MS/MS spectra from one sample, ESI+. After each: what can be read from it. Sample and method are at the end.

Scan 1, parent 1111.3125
746.350: 5; 662.692: 3; 501.160: 7 = C22H29O13+; 449.110: 17 = C21H21O11+; 339.107: 45 = C16H19O8+; 335.008: 3; 334.962: 6; 321.097: 22 = C16H17O7+; 287.055: 70 = C15H11O6+; 215.898: 2; 195.065: 4; 177.054: 100 = C10H9O3+; 111.041: 2; 82.923: 3
Assignment: [M+H]+ of C49H58O29: COc1cc(C=CC(=O)OC2C(OC3C(Oc4c(-c5ccc(O)cc5)oc5cc(OC6OC(CO)C(OC7OC(CO)C(O)C(O)C7O)C(O)C6O)cc(O)c5c4=O)OC(CO)C(O)C3O)OC(CO)C(O)C2O)ccc1O, or an isomer much like it. Class: Flavonoids. Eluted at 198 s.

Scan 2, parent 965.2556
465.100: 8; 339.107: 24 = C16H19O8+; 321.097: 9 = C16H17O7+; 303.050: 53 = C15H11O7+; 195.065: 3; 177.055: 100 = C10H9O3+; 145.029: 3; 127.039: 4; 69.034: 3
Assignment: Composition C43H49O25+; not identified further. Class: Flavonoids. Eluted at 216 s.

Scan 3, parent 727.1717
602.269: 3; 479.118: 13 = C22H23O12+; 391.033: 3; 335.031: 12; 334.990: 2; 317.066: 100 = C16H13O7+; 159.029: 6 = C6H7O5+; 158.173: 2; 145.050: 3; 127.039: 8 = C6H7O3+; 109.029: 6 = C6H5O2+; 105.019: 3; 85.029: 8 = C4H5O2+; 69.034: 3
Assignment: Ion C31H35O20+, likely [M+H]+ of C31H34O20; structure open. Class: Flavonoids. Eluted at 235 s.

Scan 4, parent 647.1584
647.159: 47 = C28H32NaO16+ precursor; 501.100: 100 = C22H22NaO12+; 339.047: 19 = C16H12NaO7+; 335.075: 11; 335.033: 9; 219.892: 5; 185.042: 7 = C6H10NaO5+; 161.159: 4; 86.959: 4; 82.931: 4; 81.869: 3; 79.988: 3
Assignment: Composition C28H32NaO16+; not identified further. Eluted at 252 s.

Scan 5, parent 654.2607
552.440: 9; 545.774: 8; 506.421: 8; 457.168: 54; 439.164: 12; 365.125: 10; 335.099: 19 = C13H19O10+; 335.057: 15 = C19H11O6+; 331.270: 8; 281.139: 100 = C15H21O5+; 263.128: 34 = C15H19O4+; 253.144: 29 = C14H21O4+; 252.889: 7; 207.101: 15 = C12H15O3+; 189.090: 40 = C12H13O2+; 173.081: 21 = C8H13O4+; 163.113: 9 = C11H15O+; 161.096: 33 = C11H13O+; 143.070: 21 = C7H11O3+; 129.994: 7; 124.001: 7; 108.010: 7; 100.860: 7; 95.854: 8
Assignment: Ion C27H44NO17+, likely [M+NH4]+ of C27H40O17; structure open. Eluted at 263 s.

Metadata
Organism: Brassica juncea
MS platform: Orbitrap Fusion
Setting: botanical garden, adult live plants
Material: stem
Dataset: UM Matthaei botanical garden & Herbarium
Tags: Plant peptides
